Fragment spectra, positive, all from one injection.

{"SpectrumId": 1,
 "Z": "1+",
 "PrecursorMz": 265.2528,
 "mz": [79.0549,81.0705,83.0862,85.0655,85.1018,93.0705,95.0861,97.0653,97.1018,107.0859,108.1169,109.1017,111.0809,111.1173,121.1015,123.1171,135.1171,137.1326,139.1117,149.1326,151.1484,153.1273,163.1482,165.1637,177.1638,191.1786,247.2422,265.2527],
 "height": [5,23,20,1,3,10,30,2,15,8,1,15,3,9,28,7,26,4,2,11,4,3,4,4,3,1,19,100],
 "assignment": ["C6H7+ (C12H26O lost)","C6H9+ (C12H24O lost)","C6H11+ (C12H22O lost)","","C6H13+ (C12H20O lost)","C7H9+ (C11H24O lost)","C7H11+ (C11H22O lost)","C6H9O+ (C12H24 lost)","C7H13+ (C11H20O lost)","C8H11+ (C10H22O lost)","","C8H13+ (C10H20O lost)","C7H11O+ (C11H22 lost)","C8H15+ (C10H18O lost)","","C9H15+ (C9H18O lost)","C10H15+ (C8H18O lost)","C10H17+ (C8H16O lost)","C9H15O+ (C9H18 lost)","C11H17+ (C7H16O lost)","C11H19+ (C7H14O lost)","C10H17O+ (C8H16 lost)","C12H19+ (C6H14O lost)","C12H21+ (C6H12O lost)","C13H21+ (C5H12O lost)","","C18H31+ (H2O lost)","C18H33O+ (precursor)"]}
Call: Composition C18H33O+; not identified further. Likely class: Fatty Acyls. Elutes at 445 s.

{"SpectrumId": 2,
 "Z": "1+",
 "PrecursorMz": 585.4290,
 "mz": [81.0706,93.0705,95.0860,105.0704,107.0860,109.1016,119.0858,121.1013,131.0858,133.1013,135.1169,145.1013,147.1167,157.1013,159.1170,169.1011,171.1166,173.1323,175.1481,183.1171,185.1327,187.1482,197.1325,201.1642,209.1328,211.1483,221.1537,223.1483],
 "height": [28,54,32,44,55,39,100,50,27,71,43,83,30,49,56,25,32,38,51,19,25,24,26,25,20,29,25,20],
 "assignment": ["","C7H9+","C7H11+","C8H9+","C8H11+","C8H13+","C9H11+","","C10H11+","C10H13+","C10H15+","C11H13+","C11H15+","C12H13+","C12H15+","C13H13+","C13H15+","C13H17+","C13H19+","C14H15+","C14H17+","C14H19+","C15H17+","C15H21+","C16H17+","C16H19+","C14H21O2+ (*C=C(C)C=CC12OC1(C)CC(O)CC2(C)C)","C17H19+"]}
Call: Antheraxanthin, C40H56O3, [M+H]+, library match (level 2). SMILES CC(C=CC1=C(C)CC(O)CC1(C)C)=CC=CC(C)=CC=CC=C(C)C=CC=C(C)C=CC12OC1(C)CC(O)CC2(C)C. Elutes at 489 s.

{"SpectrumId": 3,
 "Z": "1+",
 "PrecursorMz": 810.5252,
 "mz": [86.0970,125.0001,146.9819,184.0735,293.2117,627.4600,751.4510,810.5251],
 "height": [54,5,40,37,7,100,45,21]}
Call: Unknown. Elutes at 464 s.

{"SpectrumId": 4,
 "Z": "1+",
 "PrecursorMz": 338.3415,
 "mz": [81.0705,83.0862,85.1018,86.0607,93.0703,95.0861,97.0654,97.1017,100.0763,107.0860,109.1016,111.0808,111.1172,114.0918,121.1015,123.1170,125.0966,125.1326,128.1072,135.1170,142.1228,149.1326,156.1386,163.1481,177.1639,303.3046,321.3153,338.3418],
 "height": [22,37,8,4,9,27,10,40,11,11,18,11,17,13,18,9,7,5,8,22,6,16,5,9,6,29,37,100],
 "assignment": ["C6H9+","C6H11+","C6H13+","C4H8NO+","C7H9+","C7H11+","C6H9O+","C7H13+","C5H10NO+","C8H11+","C8H13+","C7H11O+","C8H15+","C6H12NO+","","C9H15+","C8H13O+","C9H17+","C7H14NO+","C10H15+","C8H16NO+ (C14H28 lost)","C11H17+ (C11H27NO lost)","C9H18NO+ (C13H26 lost)","C12H19+ (C10H25NO lost)","C13H21+ (C9H23NO lost)","C22H39+ (H2O + NH3 lost)","C22H41O+ (NH3 lost)","C22H44NO+ (precursor)"]}
Call: Composition C22H44NO+; not identified further. Possibly formed in the source. Elutes at 501 s.

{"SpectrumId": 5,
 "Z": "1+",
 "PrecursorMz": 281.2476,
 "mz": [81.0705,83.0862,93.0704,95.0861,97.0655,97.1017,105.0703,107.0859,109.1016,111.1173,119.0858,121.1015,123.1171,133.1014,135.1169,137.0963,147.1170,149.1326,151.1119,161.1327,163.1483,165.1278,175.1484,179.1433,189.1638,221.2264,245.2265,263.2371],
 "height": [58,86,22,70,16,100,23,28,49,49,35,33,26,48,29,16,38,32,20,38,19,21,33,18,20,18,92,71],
 "assignment": ["C6H9+","C6H11+ (C12H22O2 lost)","C7H9+ (C11H24O2 lost)","C7H11+ (C11H22O2 lost)","C6H9O+ (C12H24O lost)","C7H13+ (C11H20O2 lost)","C8H9+ (C10H24O2 lost)","C8H11+ (C10H22O2 lost)","C8H13+ (C10H20O2 lost)","C8H15+ (C10H18O2 lost)","C9H11+ (C9H22O2 lost)","","C9H15+ (C9H18O2 lost)","C10H13+ (C8H20O2 lost)","C10H15+ (C8H18O2 lost)","C9H13O+ (C9H20O lost)","C11H15+ (C7H18O2 lost)","C11H17+ (C7H16O2 lost)","C10H15O+ (C8H18O lost)","","C12H19+ (C6H14O2 lost)","C11H17O+ (C7H16O lost)","","C12H19O+ (C6H14O lost)","","C16H29+ (C2H4O2 lost)","C18H29+ (2 H2O lost)","C18H31O+ (H2O lost)"]}
Call: Likely formula C18H32O2 ([M+H]+, ion C18H33O2+). Likely class: Fatty Acyls. Elutes at 450 s.

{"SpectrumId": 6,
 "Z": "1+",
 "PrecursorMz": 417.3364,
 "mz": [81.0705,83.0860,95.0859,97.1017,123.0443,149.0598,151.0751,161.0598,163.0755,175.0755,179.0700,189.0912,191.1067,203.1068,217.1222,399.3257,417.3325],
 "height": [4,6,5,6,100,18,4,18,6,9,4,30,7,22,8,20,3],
 "assignment": ["C6H9+","C6H11+","C7H11+","C7H13+","C7H7O2+","C9H9O2+","","C10H9O2+","C10H11O2+","C11H11O2+","C10H11O3+","C12H13O2+","C12H15O2+","C13H15O2+","C14H17O2+","C27H43O2+ (H2O lost)",""]}
Call: Composition C27H45O3+; not identified further. Elutes at 485 s.

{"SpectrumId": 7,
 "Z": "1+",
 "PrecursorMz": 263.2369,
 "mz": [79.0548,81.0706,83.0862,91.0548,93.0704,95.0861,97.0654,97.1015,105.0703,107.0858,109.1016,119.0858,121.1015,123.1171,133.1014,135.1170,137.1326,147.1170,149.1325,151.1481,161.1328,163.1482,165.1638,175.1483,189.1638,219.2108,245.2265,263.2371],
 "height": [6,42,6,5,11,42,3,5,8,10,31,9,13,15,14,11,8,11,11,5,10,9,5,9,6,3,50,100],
 "assignment": ["C6H7+ (C12H24O lost)","C6H9+ (C12H22O lost)","C6H11+ (C12H20O lost)","C7H7+ (C11H24O lost)","C7H9+ (C11H22O lost)","C7H11+ (C11H20O lost)","C6H9O+ (C12H22 lost)","C7H13+ (C11H18O lost)","C8H9+ (C10H22O lost)","C8H11+ (C10H20O lost)","C8H13+ (C10H18O lost)","C9H11+ (C9H20O lost)","","C9H15+ (C9H16O lost)","C10H13+ (C8H18O lost)","C10H15+ (C8H16O lost)","C10H17+ (C8H14O lost)","C11H15+ (C7H16O lost)","C11H17+ (C7H14O lost)","C11H19+ (C7H12O lost)","C12H17+ (C6H14O lost)","C12H19+ (C6H12O lost)","C12H21+ (C6H10O lost)","C13H19+ (C5H12O lost)","C14H21+ (C4H10O lost)","C16H27+ (C2H4O lost)","C18H29+ (H2O lost)","C18H31O+ (precursor)"]}
Call: Composition C18H31O+; not identified further. Likely class: Fatty Acyls. Elutes at 450 s.

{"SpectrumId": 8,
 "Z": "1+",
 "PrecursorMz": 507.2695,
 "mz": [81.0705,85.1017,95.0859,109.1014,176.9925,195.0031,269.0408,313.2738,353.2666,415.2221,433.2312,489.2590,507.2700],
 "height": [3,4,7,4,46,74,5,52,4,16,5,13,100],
 "assignment": ["","C6H13+","C7H11+","C8H13+","C3H7NaO5P+","C3H9NaO6P+","C6H15NaO8P+","C19H37O3+ (C3H8NaO6P lost)","C19H38NaO4+ (C3H7O5P lost)","C19H37NaO6P+ (C3H8O3 lost)","","C22H43NaO8P+ (H2O lost)","C22H45NaO9P+ (precursor)"]}
Call: [M+Na]+ of LPG 16:0, C22H45O9P. Elutes at 492 s.

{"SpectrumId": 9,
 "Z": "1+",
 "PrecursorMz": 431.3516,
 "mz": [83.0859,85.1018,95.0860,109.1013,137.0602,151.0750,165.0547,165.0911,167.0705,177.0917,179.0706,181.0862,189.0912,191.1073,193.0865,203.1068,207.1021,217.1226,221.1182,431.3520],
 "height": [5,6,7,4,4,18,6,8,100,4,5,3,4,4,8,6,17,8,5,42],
 "assignment": ["C6H11+","C6H13+","C7H11+","C8H13+","C8H9O2+","C9H11O2+","C9H9O3+","C10H13O2+","C9H11O3+","C11H13O2+","C10H11O3+","","C12H13O2+","","C11H13O3+","C13H15O2+","C12H15O3+","C14H17O2+","C13H17O3+","C28H47O3+ (precursor)"]}
Call: Composition C28H47O3+; not identified further. Elutes at 542 s.

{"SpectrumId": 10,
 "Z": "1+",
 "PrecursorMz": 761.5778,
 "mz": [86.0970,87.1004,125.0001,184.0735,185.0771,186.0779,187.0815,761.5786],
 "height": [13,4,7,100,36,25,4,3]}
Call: Not annotated. Elutes at 535 s.

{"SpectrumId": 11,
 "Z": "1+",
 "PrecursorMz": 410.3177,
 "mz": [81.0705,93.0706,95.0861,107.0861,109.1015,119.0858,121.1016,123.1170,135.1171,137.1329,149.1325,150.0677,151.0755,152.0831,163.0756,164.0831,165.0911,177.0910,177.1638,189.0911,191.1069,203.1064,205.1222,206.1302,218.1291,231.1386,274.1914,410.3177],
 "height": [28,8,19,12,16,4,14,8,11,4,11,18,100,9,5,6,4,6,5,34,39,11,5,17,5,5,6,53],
 "assignment": ["C6H9+","C7H9+","C7H11+","C8H11+","C8H13+","C9H11+","","C9H15+","C10H15+","C10H17+","C11H17+","C9H10O2+•","C9H11O2+","","C10H11O2+","","C10H13O2+","C11H13O2+","C13H21+","C12H13O2+","C12H15O2+","C13H15O2+","C13H17O2+","C13H18O2+•","","C15H19O2+ (C13H23 lost)","","C28H42O2+ (precursor)"]}
Call: The ion is best explained as C28H42O2+. Elutes at 510 s.

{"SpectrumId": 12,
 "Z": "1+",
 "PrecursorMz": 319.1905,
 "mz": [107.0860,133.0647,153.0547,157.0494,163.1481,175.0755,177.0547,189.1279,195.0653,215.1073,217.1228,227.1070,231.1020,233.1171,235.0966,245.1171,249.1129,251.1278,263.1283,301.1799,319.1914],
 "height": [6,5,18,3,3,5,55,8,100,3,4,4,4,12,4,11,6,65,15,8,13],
 "assignment": ["C8H11+","C9H9O+ (C10H18O3 lost)","C8H9O3+ (C11H18O lost)","","","C11H11O2+ (C8H16O2 lost)","C10H9O3+ (C9H18O lost)","C13H17O+ (C6H10O3 lost)","C10H11O4+ (C9H16 lost)","","C14H17O2+ (C5H10O2 lost)","","","C14H17O3+ (C5H10O lost)","C13H15O4+ (C6H12 lost)","C15H17O3+ (C4H10O lost)","C14H17O4+ (C5H10 lost)","C14H19O4+ (C5H8 lost)","C15H19O4+ (C4H8 lost)","C19H25O3+ (H2O lost)","C19H27O4+ (precursor)"]}
Call: Composition C19H27O4+; not identified further. Elutes at 439 s.

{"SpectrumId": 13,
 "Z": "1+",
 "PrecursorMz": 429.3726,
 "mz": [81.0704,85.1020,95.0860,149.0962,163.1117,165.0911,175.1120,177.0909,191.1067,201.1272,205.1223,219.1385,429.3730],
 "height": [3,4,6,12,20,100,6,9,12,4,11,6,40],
 "assignment": ["","C6H13+","C7H11+","C10H13O+","C11H15O+","C10H13O2+","C12H15O+","C11H13O2+","C12H15O2+","C14H17O+","C13H17O2+","C14H19O2+","C29H49O2+ (precursor)"]}
Call: Composition C29H49O2+; not identified further. Elutes at 566 s.

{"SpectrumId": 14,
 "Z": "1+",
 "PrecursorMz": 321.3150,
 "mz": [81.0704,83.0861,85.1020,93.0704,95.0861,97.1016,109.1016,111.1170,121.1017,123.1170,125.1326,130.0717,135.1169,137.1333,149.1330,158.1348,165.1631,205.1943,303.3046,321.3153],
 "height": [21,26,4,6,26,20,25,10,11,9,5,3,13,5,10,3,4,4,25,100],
 "assignment": ["C6H9+","C6H11+","C6H13+","C7H9+","C7H11+","C7H13+","C8H13+","C8H15+","","C9H15+ (C13H26O lost)","C9H17+ (C13H24O lost)","","C10H15+ (C12H26O lost)","C10H17+ (C12H24O lost)","C11H17+ (C11H24O lost)","","","","C22H39+ (H2O lost)","C22H41O+ (precursor)"]}
Call: Composition C22H41O+; not identified further. Possibly formed in the source. Elutes at 498 s.

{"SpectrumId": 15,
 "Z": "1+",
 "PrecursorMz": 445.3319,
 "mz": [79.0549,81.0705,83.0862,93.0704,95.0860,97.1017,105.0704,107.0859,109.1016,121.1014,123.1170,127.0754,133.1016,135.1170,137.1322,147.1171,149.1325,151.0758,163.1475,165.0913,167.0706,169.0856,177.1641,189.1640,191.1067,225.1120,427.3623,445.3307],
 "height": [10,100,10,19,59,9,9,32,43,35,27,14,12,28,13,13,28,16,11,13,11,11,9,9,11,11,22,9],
 "assignment": ["C6H7+","C6H9+","C6H11+","C7H9+","C7H11+","C7H13+","C8H9+","C8H11+","C8H13+","","C9H15+","C7H11O2+","C10H13+","C10H15+","C10H17+","C11H15+","C11H17+","C9H11O2+","","C10H13O2+","C9H11O3+","C9H13O3+","C13H21+","C14H21+","C12H15O2+","C12H17O4+","","C28H45O4+ (precursor)"]}
Call: Composition C28H45O4+; not identified further. Likely class: Prenol lipids. Elutes at 458 s.

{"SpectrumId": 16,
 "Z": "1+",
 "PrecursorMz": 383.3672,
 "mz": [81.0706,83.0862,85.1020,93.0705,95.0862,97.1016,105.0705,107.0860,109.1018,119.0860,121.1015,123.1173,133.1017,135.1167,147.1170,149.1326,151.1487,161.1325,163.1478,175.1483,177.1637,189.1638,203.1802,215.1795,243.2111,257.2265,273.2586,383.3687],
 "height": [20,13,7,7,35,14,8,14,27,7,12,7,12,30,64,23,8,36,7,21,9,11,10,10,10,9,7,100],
 "assignment": ["C6H9+","C6H11+","C6H13+","C7H9+","C7H11+","C7H13+","C8H9+","C8H11+","C8H13+","C9H11+","","C9H15+","C10H13+","C10H15+","C11H15+","C11H17+","C11H19+","C12H17+","C12H19+","C13H19+","C13H21+","C14H21+ (C14H26 lost)","C15H23+ (C13H24 lost)","C16H23+ (C12H24 lost)","C18H27+ (C10H20 lost)","C19H29+ (C9H18 lost)","C20H33+ (C8H14 lost)","C28H47+ (precursor)"]}
Call: Composition C28H47+; not identified further. Elutes at 478 s.
Ranked candidates: Campesterol, CC(C)C(C)CCC(C)C1CCC2C3CC=C4CC(O)CCC4(C)C3CCC12C as [M+H-H2O]+: 26% | 6alpha-hydroxycampestanol, CC(C)C(C)CCC(C)C1CCC2C3CC(O)C4CC(O)CCC4(C)C3CCC12C as [M+H-2H2O]+: 4% | none of these: 70%

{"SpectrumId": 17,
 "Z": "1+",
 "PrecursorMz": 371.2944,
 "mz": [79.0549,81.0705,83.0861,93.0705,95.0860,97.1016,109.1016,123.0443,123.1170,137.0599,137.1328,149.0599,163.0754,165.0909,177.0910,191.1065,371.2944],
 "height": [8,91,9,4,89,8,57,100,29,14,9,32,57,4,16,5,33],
 "assignment": ["C6H7+","C6H9+","C6H11+","C7H9+","C7H11+","C7H13+","C8H13+","C7H7O2+","C9H15+","C8H9O2+","C10H17+","C9H9O2+","C10H11O2+","C10H13O2+","C11H13O2+ (C14H26 lost)","C12H15O2+ (C13H24 lost)","C25H39O2+ (precursor)"]}
Call: Composition C25H39O2+; not identified further. Elutes at 467 s.
Ranked candidates for C25H38O2 [M+H]+: 5-[(8Z,11Z,14Z)-nonadeca-8,11,14-trienyl]benzene-1,3-diol, CCCCC=CCC=CCC=CCCCCCCCc1cc(O)cc(O)c1: 45% | none of these: 55%

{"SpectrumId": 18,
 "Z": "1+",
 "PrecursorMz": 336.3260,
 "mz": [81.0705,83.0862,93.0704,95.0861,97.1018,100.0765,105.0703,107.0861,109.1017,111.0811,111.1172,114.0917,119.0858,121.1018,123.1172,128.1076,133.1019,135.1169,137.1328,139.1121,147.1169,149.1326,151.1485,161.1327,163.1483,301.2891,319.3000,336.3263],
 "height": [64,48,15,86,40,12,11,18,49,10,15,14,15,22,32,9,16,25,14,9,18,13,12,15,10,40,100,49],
 "assignment": ["C6H9+","C6H11+","C7H9+","C7H11+","C7H13+","C5H10NO+","C8H9+","C8H11+","C8H13+","C7H11O+","C8H15+","C6H12NO+","C9H11+","","C9H15+","C7H14NO+","C10H13+","C10H15+","C10H17+ (C12H25NO lost)","C9H15O+ (C13H27N lost)","C11H15+ (C11H27NO lost)","C11H17+ (C11H25NO lost)","C11H19+ (C11H23NO lost)","C12H17+ (C10H25NO lost)","C12H19+ (C10H23NO lost)","C22H37+ (H2O + NH3 lost)","C22H39O+ (NH3 lost)","C22H42NO+ (precursor)"]}
Call: Likely formula C22H41NO ([M+H]+, ion C22H42NO+). Elutes at 478 s.

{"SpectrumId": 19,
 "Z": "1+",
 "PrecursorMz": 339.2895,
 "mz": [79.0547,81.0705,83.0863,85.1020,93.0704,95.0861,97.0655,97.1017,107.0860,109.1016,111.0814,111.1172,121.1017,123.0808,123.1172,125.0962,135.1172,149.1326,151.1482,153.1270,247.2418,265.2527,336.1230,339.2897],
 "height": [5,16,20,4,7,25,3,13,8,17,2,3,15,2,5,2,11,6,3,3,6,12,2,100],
 "assignment": ["C6H7+","C6H9+","C6H11+","C6H13+","C7H9+","C7H11+","C6H9O+","C7H13+","C8H11+","C8H13+","C7H11O+","C8H15+","","C8H11O+","C9H15+","C8H13O+","C10H15+","C11H17+ (C10H22O3 lost)","C11H19+ (C10H20O3 lost)","C10H17O+ (C11H22O2 lost)","","C18H33O+ (C3H6O2 lost)","","C21H39O3+ (precursor)"]}
Call: Composition C21H39O3+; not identified further. Elutes at 446 s.

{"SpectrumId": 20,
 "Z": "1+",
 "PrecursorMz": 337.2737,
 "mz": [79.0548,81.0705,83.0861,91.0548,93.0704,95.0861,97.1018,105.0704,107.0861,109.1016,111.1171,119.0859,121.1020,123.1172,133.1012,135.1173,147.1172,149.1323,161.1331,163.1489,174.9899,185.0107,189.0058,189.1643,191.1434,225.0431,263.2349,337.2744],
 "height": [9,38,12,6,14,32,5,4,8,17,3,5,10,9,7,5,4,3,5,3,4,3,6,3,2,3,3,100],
 "assignment": ["C6H7+","C6H9+","C6H11+","C7H7+","C7H9+","C7H11+","C7H13+","C8H9+","C8H11+","C8H13+","C8H15+","C9H11+","","C9H15+","C10H13+","C10H15+","C11H15+ (C10H22O3 lost)","C11H17+ (C10H20O3 lost)","C12H17+ (C9H20O3 lost)","C12H19+ (C9H18O3 lost)","","","","C14H21+ (C7H16O3 lost)","C13H19O+ (C8H18O2 lost)","","","C21H37O3+ (precursor)"]}
Call: Composition C21H37O3+; not identified further. Elutes at 459 s.

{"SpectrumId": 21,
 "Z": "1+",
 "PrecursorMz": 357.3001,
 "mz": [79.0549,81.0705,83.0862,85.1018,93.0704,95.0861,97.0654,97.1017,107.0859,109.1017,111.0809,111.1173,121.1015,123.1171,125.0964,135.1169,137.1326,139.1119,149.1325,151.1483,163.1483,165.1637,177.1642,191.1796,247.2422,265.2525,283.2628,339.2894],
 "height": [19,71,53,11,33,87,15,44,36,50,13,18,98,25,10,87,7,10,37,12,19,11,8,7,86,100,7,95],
 "assignment": ["","C6H9+","C6H11+","C6H13+","C7H9+","C7H11+","C6H9O+","C7H13+","C8H11+","C8H13+","C7H11O+","C8H15+","","C9H15+","C8H13O+","C10H15+","C10H17+","C9H15O+","C11H17+","C11H19+","C12H19+ (C9H22O4 lost)","C12H21+ (C9H20O4 lost)","C13H21+ (C8H20O4 lost)","C14H23+ (C7H18O4 lost)","C18H31+ (C3H10O4 lost)","","","C21H39O3+ (H2O lost)"]}
Call: MG 18:1, C21H40O4, [M+H]+ (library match). The chain is known only by its carbons and double bonds. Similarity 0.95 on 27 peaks. Elutes at 445 s.

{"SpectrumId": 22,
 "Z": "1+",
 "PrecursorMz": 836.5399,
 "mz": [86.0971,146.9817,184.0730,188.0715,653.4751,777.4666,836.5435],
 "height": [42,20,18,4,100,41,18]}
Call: Unassigned. Elutes at 448 s.

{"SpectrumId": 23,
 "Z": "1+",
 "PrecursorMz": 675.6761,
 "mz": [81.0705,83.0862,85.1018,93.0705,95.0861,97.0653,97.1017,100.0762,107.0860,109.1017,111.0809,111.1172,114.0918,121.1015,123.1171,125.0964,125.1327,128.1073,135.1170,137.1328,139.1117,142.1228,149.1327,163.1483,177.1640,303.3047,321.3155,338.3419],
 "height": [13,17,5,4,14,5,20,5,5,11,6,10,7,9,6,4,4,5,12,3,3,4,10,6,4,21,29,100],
 "assignment": ["C6H9+","C6H11+","C6H13+","","C7H11+","C6H9O+","C7H13+","C5H10NO+","C8H11+","C8H13+","C7H11O+","C8H15+","C6H12NO+","","C9H15+","","","C7H14NO+","C10H15+","","","","C11H17+","C12H19+","","C22H39+","C22H41O+","C22H44NO+"]}
Call: Composition C44H87N2O2+; not identified further. Elutes at 498 s.

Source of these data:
Organism or sample type: Mus musculus
Mass spectrometer: Q Exactive
Preparation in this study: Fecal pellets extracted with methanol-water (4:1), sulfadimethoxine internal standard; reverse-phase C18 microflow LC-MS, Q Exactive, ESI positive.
Extract: methanol-water (4:1)
Method: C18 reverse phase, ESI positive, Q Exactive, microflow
Material: feces
Dataset: 09182020 Mouse diet study microflow
